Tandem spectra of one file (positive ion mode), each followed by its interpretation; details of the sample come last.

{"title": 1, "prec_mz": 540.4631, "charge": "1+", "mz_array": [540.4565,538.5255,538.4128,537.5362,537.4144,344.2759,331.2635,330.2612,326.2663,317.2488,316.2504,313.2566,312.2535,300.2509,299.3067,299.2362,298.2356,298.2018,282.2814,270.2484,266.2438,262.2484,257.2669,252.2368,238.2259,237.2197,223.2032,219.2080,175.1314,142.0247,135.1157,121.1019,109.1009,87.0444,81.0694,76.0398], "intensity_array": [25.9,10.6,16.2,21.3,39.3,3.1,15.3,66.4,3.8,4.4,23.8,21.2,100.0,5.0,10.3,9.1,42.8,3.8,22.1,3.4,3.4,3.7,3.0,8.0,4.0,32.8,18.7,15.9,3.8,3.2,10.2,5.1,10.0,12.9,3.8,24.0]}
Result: Ion C32H62NO5+, likely [M+H]+ of C32H61NO5; structure open. RT = 557 s.
Peaks: 540.4565 C32H62NO5+ precursor; 330.2612 C18H36NO4+; 312.2535 C18H34NO3+; 300.2509 C17H34NO3+; 298.2356 C17H32NO3+; 237.2197 C16H29O+; 135.1157 C10H15+; 109.1009 C8H13+; 87.0444 C4H7O2+; 76.0398 C2H6NO2+
Structure candidates for C32H61NO5 [M+H]+, most likely first: CC(C)CCCCCCCCCCC(=O)OC(CCCCCCCCCCC(C)C)CC(=O)NCC(=O)O, p=0.11; CCCCCCCCCCCCCC(=O)OC(CCCCCCCCCCCCC)CC(=O)NCC(=O)O (in silico), p=0.08; other, p=0.81

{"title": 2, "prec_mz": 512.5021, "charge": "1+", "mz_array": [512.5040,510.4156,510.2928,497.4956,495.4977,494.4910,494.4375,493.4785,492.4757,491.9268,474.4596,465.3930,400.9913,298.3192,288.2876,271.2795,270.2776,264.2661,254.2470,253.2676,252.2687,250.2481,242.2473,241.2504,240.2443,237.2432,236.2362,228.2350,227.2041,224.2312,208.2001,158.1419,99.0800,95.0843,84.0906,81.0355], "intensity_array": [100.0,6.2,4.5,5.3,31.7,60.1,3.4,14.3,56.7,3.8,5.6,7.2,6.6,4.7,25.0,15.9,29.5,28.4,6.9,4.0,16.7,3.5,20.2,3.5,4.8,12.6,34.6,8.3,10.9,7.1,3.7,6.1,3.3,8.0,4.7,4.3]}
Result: Ion C32H66NO3+, likely [M+H]+ of C32H65NO3; structure open. Likely class: Sphingolipids. RT = 559 s.
Peaks: 512.5040 C32H66NO3+ precursor; 494.4910 C32H64NO2+ (H2O lost); 288.2876 C17H38NO2+; 270.2776 C17H36NO+; 264.2661 C18H34N+; 254.2470 C16H32NO+; 252.2687 C17H34N+; 242.2473 C15H32NO+; 241.2504 C16H33O+; 236.2362 C16H30N+; 99.0800 C6H11O+; 95.0843 C7H11+

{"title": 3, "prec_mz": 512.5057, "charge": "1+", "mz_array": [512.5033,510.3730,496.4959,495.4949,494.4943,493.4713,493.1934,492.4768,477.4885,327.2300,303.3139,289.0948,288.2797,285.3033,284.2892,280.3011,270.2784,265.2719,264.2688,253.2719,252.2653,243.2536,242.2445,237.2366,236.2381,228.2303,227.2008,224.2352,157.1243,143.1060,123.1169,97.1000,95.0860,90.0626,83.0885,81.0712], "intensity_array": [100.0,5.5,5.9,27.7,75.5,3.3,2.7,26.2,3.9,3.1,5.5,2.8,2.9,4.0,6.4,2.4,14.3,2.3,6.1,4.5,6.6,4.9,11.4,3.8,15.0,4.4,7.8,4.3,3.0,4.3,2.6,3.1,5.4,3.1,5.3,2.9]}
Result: Ion C32H66NO3+, likely [M+H]+ of C32H65NO3; structure open. Likely class: Sphingolipids. RT = 560 s.
Peaks: 512.5033 C32H66NO3+ precursor; 494.4943 C32H64NO2+ (H2O lost); 270.2784 C17H36NO+; 264.2688 C18H34N+; 228.2303 C14H30NO+; 227.2008 C14H27O2+; 224.2352 C15H30N+; 143.1060 C8H15O2+; 97.1000 C7H13+; 95.0860 C7H11+

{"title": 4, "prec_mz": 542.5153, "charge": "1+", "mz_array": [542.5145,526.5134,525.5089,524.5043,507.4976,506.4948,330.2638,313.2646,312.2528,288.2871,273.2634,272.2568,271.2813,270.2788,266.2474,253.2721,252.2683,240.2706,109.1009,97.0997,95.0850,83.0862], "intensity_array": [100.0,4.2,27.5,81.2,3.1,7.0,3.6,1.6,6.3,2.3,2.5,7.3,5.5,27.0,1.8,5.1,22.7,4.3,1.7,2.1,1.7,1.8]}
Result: Ion C33H68NO4+, likely [M+H]+ of C33H67NO4; structure open. Likely class: Sphingolipids. RT = 562 s.
Peaks: 542.5145 C33H68NO4+ precursor; 524.5043 C33H66NO3+ (H2O lost); 330.2638 C18H36NO4+; 272.2568 C16H34NO2+; 270.2788 C17H36NO+; 252.2683 C17H34N+

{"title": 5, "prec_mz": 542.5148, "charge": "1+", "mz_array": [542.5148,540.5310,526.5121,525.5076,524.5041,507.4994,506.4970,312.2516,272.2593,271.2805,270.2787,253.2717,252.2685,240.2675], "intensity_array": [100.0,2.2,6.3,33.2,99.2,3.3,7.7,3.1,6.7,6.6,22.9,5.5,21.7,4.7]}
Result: Ion C33H68NO4+, likely [M+H]+ of C33H67NO4; structure open. RT = 563 s.
Peaks: 542.5148 C33H68NO4+ precursor; 524.5041 C33H66NO3+ (H2O lost); 270.2787 C17H36NO+; 252.2685 C17H34N+; 240.2675 C16H34N+

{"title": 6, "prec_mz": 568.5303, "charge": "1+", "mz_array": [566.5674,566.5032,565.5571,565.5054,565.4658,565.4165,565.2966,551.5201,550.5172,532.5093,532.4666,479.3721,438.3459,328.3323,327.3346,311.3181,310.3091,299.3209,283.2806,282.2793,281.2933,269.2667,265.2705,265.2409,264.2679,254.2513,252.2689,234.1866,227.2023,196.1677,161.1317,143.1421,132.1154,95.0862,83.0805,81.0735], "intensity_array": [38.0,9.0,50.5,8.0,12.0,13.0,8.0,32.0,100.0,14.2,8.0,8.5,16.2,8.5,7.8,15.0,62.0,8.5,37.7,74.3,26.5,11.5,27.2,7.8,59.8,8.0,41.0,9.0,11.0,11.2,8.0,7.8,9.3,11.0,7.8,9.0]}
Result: Ion C35H70NO4+, likely [M+H]+ of C35H69NO4; structure open. RT = 564 s.
Peaks: 550.5172 C35H68NO3+ (H2O lost); 532.5093 C35H66NO2+ (2 H2O lost); 310.3091 C20H40NO+; 282.2793 C18H36NO+; 264.2679 C18H34N+; 252.2689 C17H34N+; 196.1677 C12H22NO+; 161.1317 C12H17+; 143.1421 C9H19O+

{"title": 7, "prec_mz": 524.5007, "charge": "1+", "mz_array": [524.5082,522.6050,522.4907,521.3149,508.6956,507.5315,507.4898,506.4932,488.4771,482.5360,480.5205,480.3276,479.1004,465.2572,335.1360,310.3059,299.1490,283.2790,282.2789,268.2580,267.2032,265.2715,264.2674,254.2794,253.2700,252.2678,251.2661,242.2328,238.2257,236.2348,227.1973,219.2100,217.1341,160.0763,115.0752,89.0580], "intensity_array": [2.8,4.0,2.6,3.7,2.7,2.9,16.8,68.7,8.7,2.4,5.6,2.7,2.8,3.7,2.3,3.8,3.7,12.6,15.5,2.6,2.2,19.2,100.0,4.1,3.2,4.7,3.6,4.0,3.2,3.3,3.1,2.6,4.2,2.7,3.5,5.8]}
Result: Head-group and chain ions give ceramide: Cer 18:1;O2/15:0, C33H65NO3, [M+H]+. Double-bond positions are not determined. RT = 568 s.
Peaks: 506.4932 C33H64NO2+ (H2O lost); 282.2789 C18H36NO+; 264.2674 C18H34N+; 252.2678 C17H34N+

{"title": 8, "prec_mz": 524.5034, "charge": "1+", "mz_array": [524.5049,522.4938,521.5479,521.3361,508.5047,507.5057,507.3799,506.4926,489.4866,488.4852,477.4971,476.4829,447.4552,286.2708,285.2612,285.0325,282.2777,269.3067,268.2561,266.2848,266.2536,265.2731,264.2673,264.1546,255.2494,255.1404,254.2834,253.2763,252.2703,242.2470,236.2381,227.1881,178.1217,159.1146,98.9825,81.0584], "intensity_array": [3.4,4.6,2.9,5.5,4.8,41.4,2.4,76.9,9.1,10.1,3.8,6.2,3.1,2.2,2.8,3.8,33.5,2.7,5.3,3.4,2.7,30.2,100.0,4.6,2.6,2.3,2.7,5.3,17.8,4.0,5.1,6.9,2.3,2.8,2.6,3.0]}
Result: Level 3: Cer 18:1;O2/15:0 | C33H65NO3 | [M+H]+. RT = 569 s.
Peaks: 524.5049 C33H66NO3+ precursor; 506.4926 C33H64NO2+ (H2O lost); 476.4829 C32H62NO+ (CH4O2 lost); 282.2777 C18H36NO+; 264.2673 C18H34N+; 242.2470 C15H32NO+

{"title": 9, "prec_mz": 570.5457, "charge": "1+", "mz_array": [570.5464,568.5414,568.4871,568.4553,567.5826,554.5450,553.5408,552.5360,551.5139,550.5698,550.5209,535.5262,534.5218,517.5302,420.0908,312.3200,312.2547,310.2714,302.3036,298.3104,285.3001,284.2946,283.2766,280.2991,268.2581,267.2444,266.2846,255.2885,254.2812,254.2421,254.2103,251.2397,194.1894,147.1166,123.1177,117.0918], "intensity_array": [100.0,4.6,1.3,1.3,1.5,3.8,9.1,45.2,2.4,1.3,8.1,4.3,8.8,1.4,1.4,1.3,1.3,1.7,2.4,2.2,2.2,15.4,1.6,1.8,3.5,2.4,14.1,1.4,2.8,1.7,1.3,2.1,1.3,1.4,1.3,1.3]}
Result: Lipid Cer 35:0;O3 (C35H71NO4, [M+H]+); chains and positions are not fixed. RT = 573 s.
Peaks: 570.5464 C35H72NO4+ precursor; 552.5360 C35H70NO3+ (H2O lost); 534.5218 C35H68NO2+ (2 H2O lost); 302.3036 C18H40NO2+; 298.3104 C19H40NO+; 284.2946 C18H38NO+; 266.2846 C18H36N+

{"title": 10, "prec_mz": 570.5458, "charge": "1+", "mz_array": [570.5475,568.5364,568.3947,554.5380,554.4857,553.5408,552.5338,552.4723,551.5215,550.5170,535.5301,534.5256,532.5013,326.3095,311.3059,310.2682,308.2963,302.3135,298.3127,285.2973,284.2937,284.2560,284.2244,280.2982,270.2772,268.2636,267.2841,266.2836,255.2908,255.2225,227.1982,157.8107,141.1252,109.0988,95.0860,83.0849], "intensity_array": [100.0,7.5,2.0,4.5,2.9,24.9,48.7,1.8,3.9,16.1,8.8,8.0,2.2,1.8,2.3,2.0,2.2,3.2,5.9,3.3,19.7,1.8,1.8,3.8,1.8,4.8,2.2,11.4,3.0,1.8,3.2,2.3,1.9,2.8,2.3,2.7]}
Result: Ion C35H72NO4+, likely [M+H]+ of C35H71NO4; structure open. Likely class: Sphingolipids. RT = 573 s.
Peaks: 570.5475 C35H72NO4+ precursor; 552.5338 C35H70NO3+ (H2O lost); 534.5256 C35H68NO2+ (2 H2O lost); 284.2937 C18H38NO+; 280.2982 C19H38N+; 268.2636 C17H34NO+; 266.2836 C18H36N+; 227.1982 C14H27O2+; 95.0860 C7H11+; 83.0849 C6H11+

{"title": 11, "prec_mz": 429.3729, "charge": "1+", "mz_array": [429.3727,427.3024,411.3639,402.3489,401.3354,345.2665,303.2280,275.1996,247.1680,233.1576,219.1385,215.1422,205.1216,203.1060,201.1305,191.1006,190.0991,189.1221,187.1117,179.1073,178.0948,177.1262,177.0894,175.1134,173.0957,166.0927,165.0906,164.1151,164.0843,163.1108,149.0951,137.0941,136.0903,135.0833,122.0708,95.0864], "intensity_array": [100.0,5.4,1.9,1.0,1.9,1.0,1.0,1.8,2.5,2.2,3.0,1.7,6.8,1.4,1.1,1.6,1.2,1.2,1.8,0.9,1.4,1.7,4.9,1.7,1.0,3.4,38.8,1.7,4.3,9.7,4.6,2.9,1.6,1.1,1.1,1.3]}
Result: Ion formula C29H49O2+; adduct and structure open. Likely class: Prenol lipids. RT = 581 s.
Peaks: 429.3727 C29H49O2+ precursor; 275.1996 C18H27O2+; 247.1680 C16H23O2+; 219.1385 C14H19O2+; 215.1422 C15H19O+; 205.1216 C13H17O2+; 187.1117 C13H15O+; 177.1262 C12H17O+; 177.0894 C11H13O2+; 165.0906 C10H13O2+; 163.1108 C11H15O+; 149.0951 C10H13O+

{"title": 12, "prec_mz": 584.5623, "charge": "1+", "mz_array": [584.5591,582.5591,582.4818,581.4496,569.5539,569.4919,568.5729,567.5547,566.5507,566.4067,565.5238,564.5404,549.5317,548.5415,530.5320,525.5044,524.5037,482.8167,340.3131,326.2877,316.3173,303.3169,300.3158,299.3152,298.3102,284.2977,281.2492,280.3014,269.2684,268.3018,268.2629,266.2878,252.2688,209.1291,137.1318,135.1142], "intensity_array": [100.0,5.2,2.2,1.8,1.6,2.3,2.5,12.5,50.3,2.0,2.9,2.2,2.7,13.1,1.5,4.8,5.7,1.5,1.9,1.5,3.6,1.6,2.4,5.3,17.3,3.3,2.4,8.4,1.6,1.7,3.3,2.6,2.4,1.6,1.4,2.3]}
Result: Ion C36H74NO4+, likely [M+H]+ of C36H73NO4; structure open. Likely class: Sphingolipids. RT = 590 s.
Peaks: 584.5591 C36H74NO4+ precursor; 566.5507 C36H72NO3+ (H2O lost); 548.5415 C36H70NO2+ (2 H2O lost); 524.5037 C33H66NO3+ (C3H8O lost); 298.3102 C19H40NO+; 268.2629 C17H34NO+; 252.2688 C17H34N+

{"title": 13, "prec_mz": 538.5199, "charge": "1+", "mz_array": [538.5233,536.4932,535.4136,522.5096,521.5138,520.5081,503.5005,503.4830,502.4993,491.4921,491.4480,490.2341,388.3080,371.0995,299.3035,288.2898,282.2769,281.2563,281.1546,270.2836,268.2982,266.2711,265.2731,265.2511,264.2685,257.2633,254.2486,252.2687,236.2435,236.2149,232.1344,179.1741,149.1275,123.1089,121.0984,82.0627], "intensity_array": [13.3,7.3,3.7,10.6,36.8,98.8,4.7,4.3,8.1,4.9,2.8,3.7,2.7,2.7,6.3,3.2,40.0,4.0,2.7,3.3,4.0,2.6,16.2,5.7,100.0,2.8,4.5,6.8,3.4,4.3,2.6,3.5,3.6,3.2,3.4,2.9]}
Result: Fragments are those of a ceramide. Mass fits Cer 18:1;O2/16:0, C34H67NO3, as [M+H]+. Double-bond positions are not determined. RT = 591 s.
Peaks: 538.5233 C34H68NO3+ precursor; 520.5081 C34H66NO2+ (H2O lost); 503.4830 C34H63O2+ (H2O + NH3 lost); 502.4993 C34H64NO+ (2 H2O lost); 282.2769 C18H36NO+; 268.2982 C18H38N+; 265.2511 C18H33O+; 264.2685 C18H34N+; 252.2687 C17H34N+

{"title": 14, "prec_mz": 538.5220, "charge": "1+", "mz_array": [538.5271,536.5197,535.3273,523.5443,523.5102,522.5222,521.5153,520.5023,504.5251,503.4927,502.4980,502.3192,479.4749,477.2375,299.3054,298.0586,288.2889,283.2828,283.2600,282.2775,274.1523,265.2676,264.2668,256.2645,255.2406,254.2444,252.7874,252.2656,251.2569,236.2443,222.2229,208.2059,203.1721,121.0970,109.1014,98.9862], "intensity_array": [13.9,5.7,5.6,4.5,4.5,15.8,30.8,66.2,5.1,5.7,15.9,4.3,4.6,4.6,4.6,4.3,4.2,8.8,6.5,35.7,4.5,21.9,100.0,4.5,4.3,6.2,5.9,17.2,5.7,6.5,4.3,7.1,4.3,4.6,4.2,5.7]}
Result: Cer 18:1;O2/16:0, C34H67NO3, [M+H]+; ceramide by its class-specific fragments. Double-bond positions are not determined. RT = 592 s.
Peaks: 502.4980 C34H64NO+ (2 H2O lost); 288.2889 C17H38NO2+; 282.2775 C18H36NO+; 264.2668 C18H34N+; 208.2059 C14H26N+; 109.1014 C8H13+

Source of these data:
Species: Homo sapiens
Instrument: maXis
Preparation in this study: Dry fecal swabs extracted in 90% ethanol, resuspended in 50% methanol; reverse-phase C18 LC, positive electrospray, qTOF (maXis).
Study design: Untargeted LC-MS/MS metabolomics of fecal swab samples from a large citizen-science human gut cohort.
Clinical group: healthy
Material: feces
Extract: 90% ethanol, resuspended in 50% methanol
Dataset: AmericanGut3K dataset
